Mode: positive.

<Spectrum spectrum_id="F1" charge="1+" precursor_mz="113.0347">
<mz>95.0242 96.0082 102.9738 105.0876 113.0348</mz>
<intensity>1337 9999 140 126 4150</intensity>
<ion>"C4H3N2O+ (loss of H2O)" "C4H2NO2+ (loss of NH3)" "" "" "C4H5N2O2+ precursor"</ion>
</Spectrum>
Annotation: C4H5N2O2+; most likely C4H4N2O2 as [M+H]+. No structure assigned. Estimated probability 0.99. Observed at 146 s.
Structure candidates for C4H4N2O2 [M+H]+, most likely first: Uracil, O=c1cc[nH]c(=O)[nH]1 (48%); something else (52%)

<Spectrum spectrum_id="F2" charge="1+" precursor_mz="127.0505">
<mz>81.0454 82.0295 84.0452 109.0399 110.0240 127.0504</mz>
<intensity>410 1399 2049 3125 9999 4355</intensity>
<ion>"C4H5N2+ (loss of CH2O2)" "C4H4NO+ (loss of CH3NO)" "C4H6NO+ (loss of HNCO)" "C5H5N2O+ (loss of H2O)" "C5H4NO2+ (loss of NH3)" "C5H7N2O2+ precursor"</ion>
</Spectrum>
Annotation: C5H7N2O2+; most likely C5H6N2O2 as [M+H]+. No structure assigned. Class: Diazines. Estimated probability 1.00. Observed at 199 s.
Structure candidates for C5H6N2O2 [M+H]+, most likely first: Thymine, Cc1cnc(O)nc1O (19%); 6-methyl-1H-pyrimidine-2,4-dione, Cc1cc(=O)[nH]c(=O)[nH]1 (7%); something else (74%)

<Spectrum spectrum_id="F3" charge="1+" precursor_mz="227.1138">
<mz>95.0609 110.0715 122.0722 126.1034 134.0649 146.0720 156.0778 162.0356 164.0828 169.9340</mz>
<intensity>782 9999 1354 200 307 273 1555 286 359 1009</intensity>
<ion>"C5H7N2+" "C5H8N3+ histidine immonium" "C6H8N3+" "" "" "" "C6H10N3O2+ (loss of C3H5NO)" "" "C8H10N3O+ (loss of CH5NO2)" ""</ion>
</Spectrum>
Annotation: Putatively Carnosine (C9H14N4O3, [M+H]+): C(=O)(CCN)NC(Cc1c[nH]cn1)C(=O)O. (Organic acids and derivatives > Peptidomimetics). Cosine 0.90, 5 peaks. Observed at 226 s.

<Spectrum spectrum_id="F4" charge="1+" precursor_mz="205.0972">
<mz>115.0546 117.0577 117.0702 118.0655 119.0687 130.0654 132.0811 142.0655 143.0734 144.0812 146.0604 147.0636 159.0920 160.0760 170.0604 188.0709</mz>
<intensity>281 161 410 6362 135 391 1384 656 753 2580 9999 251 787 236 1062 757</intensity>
<ion>"C9H7+ (loss of C2H6N2O2)" "" "C9H9+ (loss of C2H4N2O2)" "C8H8N+ (loss of C3H5NO2)" "" "C9H8N+ indolylmethyl (quinolinium)" "C9H10N+ (loss of C2H3NO2)" "C10H8N+ (loss of CH5NO2)" "" "C10H10N+ (loss of CH3NO2)" "C9H8NO+ (loss of C2H5NO)" "" "C10H11N2+ tryptophan immonium" "C10H10NO+ (loss of CH3NO)" "C11H8NO+ (loss of H2O + NH3)" "C11H10NO2+ (loss of NH3)"</ion>
</Spectrum>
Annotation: [M+H]+ of Tryptophan (C11H12N2O2); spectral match. NC(Cc1c[nH]c2ccccc12)C(=O)O. Belongs to Indoles and derivatives. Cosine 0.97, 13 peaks. Observed at 327 s.

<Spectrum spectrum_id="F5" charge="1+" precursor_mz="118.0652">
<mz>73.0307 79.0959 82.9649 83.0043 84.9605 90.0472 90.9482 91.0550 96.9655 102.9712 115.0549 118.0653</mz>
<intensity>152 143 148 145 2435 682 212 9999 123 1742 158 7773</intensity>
<ion>"" "" "" "" "" "" "" "C7H7+ (loss of HCN)" "" "" "" "C8H8N+ precursor"</ion>
</Spectrum>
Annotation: The ion is C8H8N+. Estimated probability 1.00. Observed at 328 s.

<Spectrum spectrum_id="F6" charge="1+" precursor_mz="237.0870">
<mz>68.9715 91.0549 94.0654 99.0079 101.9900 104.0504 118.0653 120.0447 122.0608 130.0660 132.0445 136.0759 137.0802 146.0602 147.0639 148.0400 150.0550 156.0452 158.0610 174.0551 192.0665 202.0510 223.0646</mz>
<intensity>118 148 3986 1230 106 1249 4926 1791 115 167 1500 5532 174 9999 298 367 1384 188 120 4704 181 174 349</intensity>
<ion>"" "C7H7+" "C6H8N+" "C4H3O3+" "" "C7H6N+" "C8H8N+" "C7H6NO+" "C7H8NO+" "C9H8N+" "C8H6NO+" "C8H10NO+" "" "C9H8NO+ (loss of C2H5NO3)" "" "C8H6NO2+ (loss of C3H7NO2)" "C8H8NO2+ (loss of C3H5NO2)" "C10H6NO+ (loss of CH7NO3)" "" "C10H8NO2+ (loss of CH5NO2)" "C10H10NO3+ (loss of CH3NO)" "C11H8NO3+ (loss of H2O + NH3)" ""</ion>
</Spectrum>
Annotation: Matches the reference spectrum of Formylkynurenine. Formula C11H12N2O4, ion [M+H]+, structure NC(CC(=O)c1ccccc1NC=O)C(=O)O. Compound class: Organooxygen compounds. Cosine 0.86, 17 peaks. Observed at 271 s.

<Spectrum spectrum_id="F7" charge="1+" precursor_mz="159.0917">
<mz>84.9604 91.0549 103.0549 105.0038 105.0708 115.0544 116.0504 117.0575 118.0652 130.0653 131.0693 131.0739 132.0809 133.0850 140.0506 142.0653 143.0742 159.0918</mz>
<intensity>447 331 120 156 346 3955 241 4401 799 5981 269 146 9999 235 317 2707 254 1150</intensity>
<ion>"" "" "" "" "" "C9H7+ (loss of CH4N2)" "" "C8H7N+•" "C8H8N+ (loss of C2H3N)" "C9H8N+ (loss of CH3N)" "" "" "C9H10N+ (loss of HCN)" "" "" "C10H8N+ (loss of NH3)" "" "C10H11N2+ precursor"</ion>
</Spectrum>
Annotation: C10H11N2+; most likely C10H10N2 as [M+H]+. No structure assigned. Class: Indoles and derivatives. Estimated probability 0.94. Observed at 327 s.
Structure candidates for C10H10N2 [M+H]+, most likely first: 1,2,3,4-tetrahydropyrrolo[2,3-b]indole, c1ccc2c3c([nH]c2c1)NCC3 (26%); 3-(aziridin-2-yl)-1H-indole, c1ccc2c(C3CN3)c[nH]c2c1 (10%); 2-(1H-indol-3-yl)ethanimine, N=CCc1c[nH]c2ccccc12 (6%); something else (58%)

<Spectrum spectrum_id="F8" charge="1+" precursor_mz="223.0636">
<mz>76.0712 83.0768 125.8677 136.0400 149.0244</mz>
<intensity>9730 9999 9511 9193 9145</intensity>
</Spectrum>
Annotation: No annotation. Observed at 243 s.

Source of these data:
MS platform: Thermo Fusion
Run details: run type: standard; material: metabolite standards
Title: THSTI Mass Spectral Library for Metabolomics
Keywords: metabolomics, standards
